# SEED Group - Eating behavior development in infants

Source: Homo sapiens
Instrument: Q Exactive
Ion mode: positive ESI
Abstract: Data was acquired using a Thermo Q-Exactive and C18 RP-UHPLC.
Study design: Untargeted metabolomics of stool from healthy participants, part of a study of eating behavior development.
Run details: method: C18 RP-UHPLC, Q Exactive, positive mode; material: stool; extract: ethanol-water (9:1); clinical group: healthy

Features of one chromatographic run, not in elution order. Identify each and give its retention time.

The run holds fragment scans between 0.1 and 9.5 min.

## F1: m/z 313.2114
55.0547 73 C4H7+; 72.0810 92 C4H10N+; 83.0857 157 C6H11+; 87.0441 58 C4H7O2+; 118.0861 52 C5H12NO2+ (C11H17NO2 lost); 126.0914 317 C7H12NO+ (C9H17NO3 lost); 142.1227 939 C8H16NO+ (C8H13NO3 lost); 176.0569 78; 178.1227 116 C11H16NO+ (C5H13NO3 lost); 180.1384 96 C11H18NO+ (C5H11NO3 lost); 188.1281 573 C9H18NO3+ (C7H11NO lost); 196.1332 1000 C11H18NO2+ (C5H11NO2 lost); 197.1369 52; 244.0490 76; 262.0600 101; 267.2064 277 C15H27N2O2+ (CH2O2 lost); 313.2100 128 C16H29N2O4+ (precursor)
ID: Ion formula probably C16H29N2O4+. Confidence 0.78. Elutes at 2.31 min.

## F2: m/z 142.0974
58.0656 222 C3H8N+ (C3H4N2O lost); 72.0810 804 C4H10N+ (C2H2N2O lost); 84.0808 39 C5H10N+ (CH2N2O lost); 100.0756 35 C5H10NO+ (CH2N2 lost); 113.9637 73; 114.1025 303 C5H12N3+ (CO lost); 142.0974 1000 C6H12N3O+ (precursor)
ID: The ion is C6H12N3O+. Confidence 0.95. Elutes at 0.40 min.
Chance of each structure for C6H11N3O [M+H]+: 2-imino-1,5,5-trimethylimidazolidin-4-one, CN1C(=N)NC(=O)C1(C)C: 31%; something else: 69%

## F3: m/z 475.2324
67.0545 99 C5H7+; 89.0597 145 C4H9O2+; 95.0491 1000 C6H7O+; 109.0648 45 C7H9O+; 111.0803 45 C7H11O+; 133.0859 75; 145.0648 45 C10H9O+; 157.1011 45 C12H13+; 159.0804 46 C11H11O+; 171.0804 48 C12H11O+; 185.0960 130 C13H13O+; 199.1115 64 C14H15O+; 215.1068 58 C14H15O2+; 227.1067 52 C15H15O2+; 351.1954 50 C23H27O3+ (C3H8O5 lost); 379.1910 54 C24H27O4+ (C2H8O4 lost); 397.2008 49 C24H29O5+ (C2H6O3 lost); 439.2113 58 C26H31O6+ (2 H2O lost)
ID: The ion is C26H35O8+. Confidence 0.99. Elutes at 4.10 min.

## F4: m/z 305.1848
89.0597 128; 95.0855 90 C7H11+; 108.0807 83 C7H10N+ (C10H15NO3 lost); 124.0753 85 C7H10NO+ (C10H15NO2 lost); 133.0859 64; 138.0913 177 C8H12NO+ (C9H13NO2 lost); 166.0862 304 C9H12NO2+ (C8H13NO lost); 168.1018 59 C9H14NO2+ (C8H11NO lost); 174.0662 49; 180.1019 1000 C10H14NO2+ (C7H11NO lost); 181.1055 44; 245.1646 170 C15H21N2O+ (C2H4O2 lost); 305.1862 96 C17H25N2O3+ (precursor)
ID: The ion is C17H25N2O3+. Confidence 0.98. Elutes at 3.24 min.

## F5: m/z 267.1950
67.0545 211 C5H7+; 79.0544 220 C6H7+ (C10H20O3 lost); 81.0700 259 C6H9+ (C10H18O3 lost); 83.0856 243 C6H11+ (C10H16O3 lost); 91.0542 195 C7H7+ (C9H20O3 lost); 93.0699 416 C7H9+ (C9H18O3 lost); 95.0855 219 C7H11+ (C9H16O3 lost); 107.0855 372 C8H11+ (C8H16O3 lost); 119.0855 190 C9H11+ (C7H16O3 lost); 121.1011 800 C9H13+ (C7H14O3 lost); 133.1011 359; 135.1167 288 C10H15+ (C6H12O3 lost); 137.0961 410 C9H13O+ (C7H14O2 lost); 151.1117 260 C10H15O+ (C6H12O2 lost); 213.1638 240 C16H21+ (3 H2O lost); 231.1743 259 C16H23O+ (2 H2O lost); 249.1847 1000 C16H25O2+ (H2O lost); 267.1941 270 C16H27O3+ (precursor)
ID: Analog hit: FA 18:2;O3 | [M+H-2H2O]+ | delta -26.0157 | -C2H2. Ion formula C16H27O3+. Treat the relationship as a lead only. Elutes at 4.46 min.

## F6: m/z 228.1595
70.0655 57 C4H8N+ (C8H14O3 lost); 84.9598 81; 86.0966 158 C5H12N+ (C7H10O3 lost); 116.0707 235 C5H10NO2+ (C7H12O lost); 128.0706 1000 C6H10NO2+ (C6H12O lost); 210.1125 112
ID: Likely formula C12H21NO3 ([M+H]+, ion C12H22NO3+). Likely class: Carboxylic acids and derivatives. Confidence 0.91. Elutes at 1.33 min.

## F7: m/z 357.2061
95.0855 124 C7H11+; 109.1012 222 C8H13+; 121.0647 1000 C8H9O+; 131.0855 171 C10H11+; 133.1011 129; 135.0804 497 C9H11O+; 147.0804 541 C10H11O+; 159.0804 127 C11H11O+ (C11H18O3 lost); 161.0960 130 C11H13O+ (C11H16O3 lost); 171.0805 122 C12H11O+ (C10H18O3 lost); 173.0960 209 C12H13O+ (C10H16O3 lost); 177.1273 250 C12H17O+ (C10H12O3 lost); 203.1431 209 C14H19O+ (C8H10O3 lost); 225.1275 163 C16H17O+ (C6H12O3 lost); 265.1584 382 C19H21O+ (C3H8O3 lost); 293.1893 288 C21H25O+ (CH2O2 + H2O lost); 311.1998 175 C21H27O2+ (CH2O2 lost); 339.1956 389 C22H27O3+ (H2O lost)
ID: The ion is C22H29O4+. Likely class: Steroids and steroid derivatives. Confidence 1.00. Elutes at 4.39 min.

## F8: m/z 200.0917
56.9652 85; 70.0653 73 C4H8N+ (C5H6O4 lost); 72.0810 91 C4H10N+ (C5H4O4 lost); 84.0808 163 C5H10N+ (C4H4O4 lost); 84.9598 124; 95.0490 94 C6H7O+ (C3H7NO3 lost); 109.0648 109 C7H9O+ (C2H5NO3 lost); 123.0441 249 C7H7O2+ (C2H7NO2 lost); 129.1022 84; 136.0757 77 C8H10NO+ (CH2O2 + H2O lost); 137.0597 497 C8H9O2+ (CH5NO2 lost); 154.0863 226 C8H12NO2+ (CH2O2 lost); 165.0546 1000 C9H9O3+ (H2O + NH3 lost); 176.9807 568; 182.0811 287 C9H12NO3+ (H2O lost); 183.0650 801 C9H11O4+ (NH3 lost); 194.9912 87; 200.0915 218 C9H14NO4+ (precursor)
ID: The ion is C9H14NO4+. Confidence 0.99. Elutes at 0.57 min.

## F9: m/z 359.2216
97.0648 624 C6H9O+; 109.0648 760 C7H9O+; 109.1011 192; 119.0855 82 C9H11+; 123.0803 101 C8H11O+; 133.1012 83; 159.1169 121 C12H15+; 171.1168 162 C13H15+ (C9H16O4 lost); 173.1324 78 C13H17+ (C9H14O4 lost); 199.1479 79 C15H19+ (C7H12O4 lost); 267.1738 140; 277.1945 92 C21H25+ (CH6O4 lost); 285.1842 84; 295.2050 498 C21H27O+ (CH2O2 + H2O lost); 313.2155 990 C21H29O2+ (CH2O2 lost); 314.2185 99; 341.2114 179 C22H29O3+ (H2O lost); 359.2217 1000 C22H31O4+ (precursor)
ID: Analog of 17alpha-hydroxyprogesterone (CC(=O)C1(O)CCC2C3CC=C4CC(=O)CCC4(C)C3CCC21C); mass difference +27.9949, +CO. Formula C22H30O4, [M+H]+. Treat the relationship as a lead only. Elutes at 4.56 min.

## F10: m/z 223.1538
55.0547 68 C4H7+ (C6H16O5 lost); 56.9652 58; 84.9598 55; 87.0441 61 C4H7O2+ (C6H16O3 lost); 89.0597 1000 C4H9O2+ (C6H14O3 lost); 107.0702 42 C4H11O3+ (C6H12O2 lost); 133.0859 445; 151.0965 138 C6H15O4+ (C4H8O lost); 155.9747 42; 159.0439 50; 176.9807 260; 194.9911 43; 195.1489 46; 199.9966 285; 200.0592 155; 218.0697 46
ID: Likely formula C10H22O5 ([M+H]+, ion C10H23O5+). Likely class: Organooxygen compounds. Confidence 0.99. Elutes at 2.02 min.

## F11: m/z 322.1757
55.0547 81 C4H7+; 83.0856 183 C6H11+; 120.0807 86 C8H10N+; 124.0757 226 C7H10NO+ (C9H14N2O3 lost); 126.0913 292 C7H12NO+ (C9H12N2O3 lost); 137.0709 134 C7H9N2O+ (C9H15NO3 lost); 138.0912 41 C8H12NO+ (C8H12N2O3 lost); 177.1023 82 C10H13N2O+ (C6H11NO3 lost); 179.0815 333 C9H11N2O2+ (C7H13NO2 lost); 181.0972 106 C9H13N2O2+ (C7H11NO2 lost); 197.0921 919 C9H13N2O3+ (C7H11NO lost); 198.0951 38; 304.1651 111 C16H22N3O3+ (H2O lost); 322.1759 1000 C16H24N3O4+ (precursor)
ID: Ion formula probably C16H24N3O4+. Confidence 0.87. Elutes at 2.47 min.

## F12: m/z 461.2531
81.0336 1000 C5H5O+; 123.0440 409 C7H7O2+; 135.0803 290 C9H11O+; 145.1011 291 C11H13+; 157.1012 493 C12H13+; 171.1168 724 C13H15+; 183.1167 290 C14H15+; 187.1481 403 C14H19+; 197.1323 469 C15H17+; 223.1483 307 C17H19+; 225.1275 397 C16H17O+; 239.1428 353 C17H19O+; 243.1377 418 C16H19O2+; 257.1535 474 C17H21O2+; 273.1845 535 C18H25O2+ (C8H12O5 lost); 285.1479 286 C18H21O3+ (C8H16O4 lost); 303.1578 597 C18H23O4+ (C8H14O3 lost); 355.2268 621 C23H31O3+ (C3H6O4 lost)
ID: Likely formula C26H36O7 ([M+H]+, ion C26H37O7+). Confidence 0.93. Elutes at 4.20 min.

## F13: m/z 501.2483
67.0545 111 C5H7+; 71.0130 106 C3H3O2+; 95.0127 95 C5H3O2+; 95.0491 1000 C6H7O+; 121.0648 66 C8H9O+; 137.0596 48 C8H9O2+; 157.1012 59 C12H13+; 159.0805 73 C11H11O+; 169.1012 97 C13H13+; 183.1168 107 C14H15+; 209.1326 49 C16H17+; 225.1637 58 C17H21+; 227.1067 55 C15H15O2+; 275.1428 56 C20H19O+; 307.2045 113 C22H27O+ (C6H10O7 lost); 335.2006 69 C23H27O2+ (C5H10O6 lost); 353.2111 118 C23H29O3+ (C5H8O5 lost); 363.1960 72 C24H27O3+ (C4H10O5 lost)
ID: The ion is C28H37O8+. Confidence 0.93. Elutes at 4.41 min.

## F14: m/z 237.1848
67.0546 87 C5H7+ (C10H18O2 lost); 69.0702 91 C5H9+ (C10H16O2 lost); 81.0700 323 C6H9+ (C9H16O2 lost); 83.0856 87 C6H11+ (C9H14O2 lost); 95.0855 1000 C7H11+ (C8H14O2 lost); 97.1012 120 C7H13+ (C8H12O2 lost); 107.0855 123 C8H11+ (C7H14O2 lost); 109.1012 548 C8H13+ (C7H12O2 lost); 121.1012 340 C9H13+ (C6H12O2 lost); 123.1168 228 C9H15+ (C6H10O2 lost); 135.1168 70 C10H15+ (C5H10O2 lost); 137.1325 127 C10H17+ (C5H8O2 lost); 139.1117 88 C9H15O+ (C6H10O lost); 157.1224 56 C9H17O2+ (C6H8 lost); 177.1638 129 C13H21+ (C2H4O2 lost); 191.0588 73; 219.1748 62 C15H23O+ (H2O lost); 237.1847 352 C15H25O2+ (precursor)
ID: Likely formula C15H24O2 ([M+H]+, ion C15H25O2+). Confidence 0.87. Elutes at 3.45 min.

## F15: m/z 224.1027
95.0491 40 C6H7O+ (C4H7N3O2 lost); 111.0440 48 C6H7O2+ (C4H7N3O lost); 112.0505 659 C4H6N3O+ (C6H8O2 lost); 114.0662 67 C4H8N3O+ (C6H6O2 lost); 122.0599 104 C7H8NO+ (C3H6N2O2 lost); 123.0440 43 C7H7O2+ (C3H7N3O lost); 162.0550 630 C9H8NO2+ (CH6N2O lost); 163.0864 44 C9H11N2O+ (CH3NO2 lost); 164.0819 230 C8H10N3O+ (C2H4O2 lost); 178.0857 42; 202.0384 46; 206.0925 1000 C10H12N3O2+ (H2O lost); 207.0946 58
ID: The ion is C10H14N3O3+. Confidence 0.97. Elutes at 0.47 min.

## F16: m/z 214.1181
55.0547 130 C4H7+ (C5H9N3O3 lost); 56.0499 41 C3H6N+ (C6H10N2O3 lost); 70.0654 701 C4H8N+ (C5H8N2O3 lost); 71.0688 46; 72.0810 158 C4H10N+ (C5H6N2O3 lost); 82.0652 1000 C5H8N+ (C4H8N2O3 lost); 100.0756 48 C5H10NO+ (C4H6N2O2 lost); 101.0597 85 C5H9O2+ (C4H7N3O lost); 114.0662 130 C4H8N3O+ (C5H8O2 lost); 115.0502 116 C4H7N2O2+ (C5H9NO lost); 116.0706 414 C5H10NO2+ (C4H6N2O lost); 122.0598 51 C7H8NO+ (C2H8N2O2 lost); 152.0708 56 C8H10NO2+ (CH6N2O lost); 160.0969 59 C7H14NO3+ (C2H2N2 lost); 168.1132 94 C8H14N3O+ (CH2O2 lost); 196.1084 472 C9H14N3O2+ (H2O lost); 214.1199 692 C9H16N3O3+ (precursor)
ID: The ion is C9H16N3O3+. Confidence 0.97. Elutes at 0.38 min.

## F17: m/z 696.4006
79.0545 49 C6H7+; 87.0442 206 C4H7O2+; 89.0598 1000 C4H9O2+; 130.0862 292; 133.0860 654; 177.1122 151 C8H17O4+; 182.0809 49 C9H12NO3+; 201.1650 41; 208.0969 42 C11H14NO3+; 217.9460 42; 293.1428 243; 395.4615 43
ID: The ion is C29H62NO17+. Likely class: Organooxygen compounds. Confidence 0.96. Elutes at 2.93 min.

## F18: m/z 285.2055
67.0546 193 C5H7+; 81.0700 299 C6H9+; 93.0699 348 C7H9+ (C9H20O4 lost); 95.0855 241 C7H11+ (C9H18O4 lost); 107.0855 286 C8H11+ (C8H18O4 lost); 121.1011 492 C9H13+ (C7H16O4 lost); 133.1011 203; 135.1167 228 C10H15+ (C6H14O4 lost); 223.1164 180; 226.1298 195; 232.1220 189; 235.1352 382; 243.0905 166; 244.1401 640; 244.9359 480; 249.1847 1000 C16H25O2+ (2 H2O lost); 253.1452 469; 261.1006 332
ID: The ion is C16H29O4+. Confidence 0.96. Elutes at 4.48 min.

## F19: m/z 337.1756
83.0856 104 C6H11+; 89.0597 92; 96.0443 64 C5H6NO+; 120.0808 120 C8H10N+; 124.0756 58 C7H10NO+; 126.0913 221 C7H12NO+; 138.0549 64 C7H8NO2+ (C10H17NO3 lost); 140.1069 61 C8H14NO+ (C9H11NO4 lost); 166.0864 76 C9H12NO2+ (C8H13NO3 lost); 166.1226 78 C10H16NO+ (C7H9NO4 lost); 177.1017 84 C10H13N2O+ (C7H12O4 lost); 194.1175 205 C11H16NO2+ (C6H9NO3 lost); 198.0760 60 C9H12NO4+ (C8H13NO lost); 219.1492 190 C13H19N2O+ (C4H6O4 lost); 238.0386 116; 291.1697 140 C16H23N2O3+ (CH2O2 lost); 319.1649 178 C17H23N2O4+ (H2O lost); 337.1752 1000 C17H25N2O5+ (precursor)
ID: Likely formula C17H24N2O5 ([M+H]+, ion C17H25N2O5+). Confidence 0.83. Elutes at 3.08 min.

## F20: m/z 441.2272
67.0546 85 C5H7+; 95.0492 1000 C6H7O+; 119.0855 67 C9H11+; 133.1013 52; 137.0599 60 C8H9O2+; 157.1012 66 C12H13+; 169.1013 72 C13H13+; 171.1167 54 C13H15+; 173.0962 47 C12H13O+; 185.1326 50 C14H17+; 213.1635 46 C16H21+; 215.1070 53 C14H15O2+; 217.1223 47 C14H17O2+; 273.1857 46 C18H25O2+ (C8H8O4 lost); 337.1793 115 C22H25O3+ (C4H8O3 lost); 363.1960 75 C24H27O3+ (C2H6O3 lost); 405.2057 54 C26H29O4+ (2 H2O lost); 423.2166 100 C26H31O5+ (H2O lost)
ID: The ion is C26H33O6+. Confidence 0.98. Elutes at 4.42 min.

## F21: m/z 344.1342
85.0286 203 C4H5O2+; 89.0597 496 C4H9O2+; 97.0285 120 C5H5O2+; 119.0491 152 C8H7O+; 120.0808 203 C8H10N+; 123.0441 234 C7H7O2+; 133.0859 261; 136.0757 537 C8H10NO+; 147.0435 176 C9H7O2+ (C6H15NO6 lost); 148.0756 121 C9H10NO+ (C6H12O7 lost); 165.0546 1000 C9H9O3+ (C6H13NO5 lost); 166.0862 156 C9H12NO2+ (C6H10O6 lost); 178.0861 311 C10H12NO2+ (C5H10O6 lost); 182.0811 787 C9H12NO3+ (C6H10O5 lost); 224.0919 336 C11H14NO4+ (C4H8O4 lost); 280.1177 156 C14H18NO5+ (CH2O2 + H2O lost); 308.1122 221 C15H18NO6+ (2 H2O lost); 326.1228 140 C15H20NO7+ (H2O lost)
ID: The ion is C15H22NO8+. Likely class: Carboxylic acids and derivatives. Confidence 1.00. Elutes at 0.43 min.

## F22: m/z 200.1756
70.0654 847 C4H8N+ (C6H14N2O lost); 72.0810 116 C4H10N+ (C6H12N2O lost); 84.0809 178 C5H10N+ (C5H12N2O lost); 87.0441 53; 89.1074 198 C4H13N2+ (C6H9NO lost); 111.0917 51 C6H11N2+ (C4H11NO lost); 112.0757 1000 C6H10NO+ (C4H12N2 lost); 114.0914 191 C6H12NO+ (C4H10N2 lost); 126.0551 114; 128.0706 80; 130.0863 70; 136.0868 157; 143.1179 173 C7H15N2O+ (C3H7N lost); 154.0974 174; 157.1336 412 C8H17N2O+ (C2H5N lost); 182.0803 52; 182.0924 306; 200.1777 94 C10H22N3O+ (precursor)
ID: The ion is C10H22N3O+. Confidence 0.99. Elutes at 0.39 min.

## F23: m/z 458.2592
68.0498 574 C4H6N+; 70.0652 121 C4H8N+; 86.0601 518 C4H8NO+; 86.0963 46 C5H12N+; 87.0442 333 C4H7O2+; 89.0597 677 C4H9O2+; 101.0594 35 C5H9O2+; 103.0390 64 C4H7O3+; 112.0756 34 C6H10NO+; 114.0550 446 C5H8NO2+; 118.0859 113 C5H12NO2+; 132.0655 609 C5H10NO3+; 133.0862 262; 411.1376 36; 412.2551 44 C18H38NO9+ (CH2O2 lost); 439.1703 111; 440.2465 119; 458.2584 1000 C19H40NO11+ (precursor)
ID: Ion formula probably C19H40NO11+. Likely class: Carboxylic acids and derivatives. Confidence 0.79. Elutes at 2.01 min.

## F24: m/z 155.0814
95.0604 525 C5H7N2+ (C2H4O2 lost); 109.0761 115 C6H9N2+ (CH2O2 lost); 110.0713 361; 128.0707 65 C6H10NO2+ (HCN lost); 137.0710 1000 C7H9N2O+ (H2O lost); 138.0748 43; 155.0814 306 C7H11N2O2+ (precursor)
ID: Likely formula C7H10N2O2 ([M+H]+, ion C7H11N2O2+). Confidence 0.99. Elutes at 0.34 min.
Chance of each structure for C7H10N2O2 [M+H]+: 3-(1-methylimidazol-4-yl)propanoic acid, Cn1cnc(CCC(=O)O)c1: 13%; something else: 87%

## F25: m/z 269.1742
81.0700 257 C6H9+ (C9H16O4 lost); 93.0699 243 C7H9+ (C8H16O4 lost); 95.0855 271 C7H11+ (C8H14O4 lost); 107.0855 250 C8H11+ (C7H14O4 lost); 109.1012 192 C8H13+ (C7H12O4 lost); 133.1011 281; 135.0804 352 C9H11O+ (C6H14O3 lost); 151.1117 275 C10H15O+ (C5H10O3 lost); 173.1324 249 C13H17+ (C2H8O4 lost); 175.1116 195 C12H15O+ (C3H10O3 lost); 179.1066 348; 187.1480 199 C14H19+ (CH6O4 lost); 191.1429 318 C13H19O+ (C2H6O3 lost); 193.1222 279 C12H17O2+ (C3H8O2 lost); 215.1430 298 C15H19O+ (3 H2O lost); 233.1535 664 C15H21O2+ (2 H2O lost); 251.1638 387 C15H23O3+ (H2O lost); 269.1742 1000 C15H25O4+ (precursor)
ID: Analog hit: Dihydroartemisinin | CC1CCC2C(C)C(O)OC3OC4(C)CCC1C32OO4 | [M+H-H2O]+ | delta +2.0157 | +H2. Ion formula C15H25O4+. The link is tentative. Elutes at 2.24 min.

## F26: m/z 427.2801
55.0547 61 C4H7+; 83.0856 165 C6H11+; 126.0913 1000 C7H12NO+; 196.1331 142 C11H18NO2+; 214.1437 753 C11H20NO3+; 215.1473 40
ID: The ion is C22H39N2O6+. Confidence 0.96. Elutes at 2.69 min.
